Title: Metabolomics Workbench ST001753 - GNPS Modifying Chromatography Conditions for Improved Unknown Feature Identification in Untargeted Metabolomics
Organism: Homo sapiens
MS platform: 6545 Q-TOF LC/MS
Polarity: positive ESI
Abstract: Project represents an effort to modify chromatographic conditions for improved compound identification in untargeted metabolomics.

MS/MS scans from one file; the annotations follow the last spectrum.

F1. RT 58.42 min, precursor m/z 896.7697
599.5020 999 C39H67O4+
601.5189 956 C39H69O4+
597.4872 883 C39H65O4+
879.7422 605 C57H99O6+ (NH3 lost)
261.2209 192 C18H29O+
602.5202 120
598.4906 118
600.5060 116
880.7450 91
861.7308 79 C57H97O5+ (H2O + NH3 lost)
95.0858 51 C7H11+
243.2092 49 C18H27+
339.2881 48 C21H39O3+
317.2472 44 C21H33O2+
263.2369 43 C18H31O+
625.5179 38
81.0696 35
123.1169 35
265.2506 33
573.4886 30
319.2227 28
259.2059 25
F2. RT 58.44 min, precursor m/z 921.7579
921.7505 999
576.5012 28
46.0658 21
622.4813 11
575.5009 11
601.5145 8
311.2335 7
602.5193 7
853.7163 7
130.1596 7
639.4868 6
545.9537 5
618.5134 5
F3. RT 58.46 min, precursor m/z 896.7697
599.5021 999 C39H67O4+
601.5173 916 C39H69O4+
597.4854 896 C39H65O4+
879.7424 570 C57H99O6+ (NH3 lost)
261.2201 215 C18H29O+
880.7457 145
600.5051 124
602.5215 118
598.4886 117
337.2719 58 C21H37O3+
339.2887 51 C21H39O3+
263.2356 47 C18H31O+
163.1474 46 C12H19+
861.7280 44 C57H97O5+ (H2O + NH3 lost)
245.2245 38
243.2097 38
265.2487 36
121.1011 35
625.5193 33
317.2461 33
573.4856 30
147.1143 28
F4. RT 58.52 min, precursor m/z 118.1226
44.0500 999 C2H6N+ (C4H10O lost)
72.0812 683 C4H10N+ (C2H6O lost)
45.0340 526 C2H5O+ (C4H11N lost)
100.1113 467 C6H14N+ (H2O lost)
58.0656 287 C3H8N+ (C3H8O lost)
74.0966 269 C4H12N+ (C2H4O lost)
118.1232 201 precursor
46.0652 164 C2H8N+ (C4H8O lost)
59.0734 115
85.9403 64
71.9293 62
68.9407 60
59.9309 53
98.0964 51
67.9346 49
88.9331 38
90.9361 33
55.0544 30
60.9299 29
76.9340 29
56.0498 28 C3H6N+ (C3H10O lost)
61.9270 27
F5. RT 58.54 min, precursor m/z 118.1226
44.0500 999 C2H6N+ (C4H10O lost)
72.0802 630 C4H10N+ (C2H6O lost)
100.1116 444 C6H14N+ (H2O lost)
45.0339 376 C2H5O+ (C4H11N lost)
118.1216 264 precursor
58.0649 161 C3H8N+ (C3H8O lost)
74.0967 151 C4H12N+ (C2H4O lost)
59.0737 108
91.0529 84
61.9264 82
68.9408 59
67.9327 56
46.0652 48 C2H8N+ (C4H8O lost)
85.9396 48
42.0334 47
76.9330 41
72.9306 37
59.9293 36
60.9306 34
F6. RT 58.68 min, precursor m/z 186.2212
186.2207 999 precursor
130.1594 442 C8H20N+ (C4H8 lost)
74.0966 300 C4H12N+ (C8H16 lost)
57.0703 226 C4H9+ (C8H19N lost)
41.0391 183 C3H5+ (C9H23N lost)
58.0750 47
93.0678 23
128.1415 22
70.0650 21
43.0536 19 C3H7+ (C9H21N lost)
72.0824 19
127.0945 18
88.0730 9
F7. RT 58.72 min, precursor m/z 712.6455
495.4385 999 C31H59O4+
467.4080 639 C29H55O4+
439.3775 445 C27H51O4+
496.4394 135
468.4119 54
523.4667 47
712.6404 39 precursor
440.3836 38
F8. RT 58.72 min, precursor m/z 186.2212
186.2202 999 precursor
130.1583 559 C8H20N+ (C4H8 lost)
57.0700 464 C4H9+ (C8H19N lost)
74.0965 291 C4H12N+ (C8H16 lost)
41.0390 131 C3H5+ (C9H23N lost)
128.1418 50
157.0942 44
72.0771 15
110.9036 12
F9. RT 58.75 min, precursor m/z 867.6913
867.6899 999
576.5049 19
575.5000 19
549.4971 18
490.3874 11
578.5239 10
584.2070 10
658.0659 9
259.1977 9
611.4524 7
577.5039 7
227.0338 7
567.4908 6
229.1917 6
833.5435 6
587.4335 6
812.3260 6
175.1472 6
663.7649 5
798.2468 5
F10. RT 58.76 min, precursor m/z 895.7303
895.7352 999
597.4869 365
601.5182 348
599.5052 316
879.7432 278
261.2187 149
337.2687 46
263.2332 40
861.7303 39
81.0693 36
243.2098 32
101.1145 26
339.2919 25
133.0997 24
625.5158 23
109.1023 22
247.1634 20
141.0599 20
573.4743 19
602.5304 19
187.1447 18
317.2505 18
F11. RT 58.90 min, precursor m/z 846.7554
549.4879 999 C35H65O4+
846.7540 634 precursor
547.4716 553 C35H63O4+
601.5184 533 C39H69O4+
573.4872 502 C37H65O4+
575.5026 402 C37H67O4+
550.4903 117
829.7277 89 C53H97O6+ (NH3 lost)
263.2356 79 C18H31O+
602.5223 73
574.4896 67
548.4737 62
576.5051 54
830.7283 21
95.0855 20
F12. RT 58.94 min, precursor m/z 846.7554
549.4871 999 C35H65O4+
846.7529 583 precursor
573.4866 498 C37H65O4+
547.4709 496 C35H63O4+
601.5179 468 C39H69O4+
575.5024 435 C37H67O4+
550.4899 113
602.5197 83
263.2358 81 C18H31O+
829.7266 79 C53H97O6+ (NH3 lost)
574.4899 74
548.4742 65
576.5048 60

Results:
F1 (896.7697): [M+NH4]+ of TG 54:6, C57H98O6 (rule-based lipid annotation).
F2 (921.7579): No annotation.
F3 (896.7697): Level 3: TG 54:6 | C57H98O6 | [M+NH4]+.
F4 (118.1226): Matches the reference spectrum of N,N-Diethylethanolamine. Formula C6H15NO, ion [M+H]+, structure CCN(CC)CCO.
F5 (118.1226): Putatively N,N-Diethylethanolamine (C6H15NO, [M+H]+): CCN(CC)CCO
F6 (186.2212): The ion is C12H28N+. Estimated probability 1.00.
F7 (712.6455): Level 3: TG 40:0 | C43H82O6 | [M+NH4]+.
F8 (186.2212): The ion is C12H28N+. Likely class: Organonitrogen compounds.
F9 (867.6913): No annotation.
F10 (895.7303): No confident match or formula.
F11 (846.7554): triacylglycerol; TG 50:3; C53H96O6; [M+NH4]+.
F12 (846.7554): [M+NH4]+ of TG 50:3, C53H96O6 (rule-based lipid annotation). Only the total of carbons and double bonds is known.
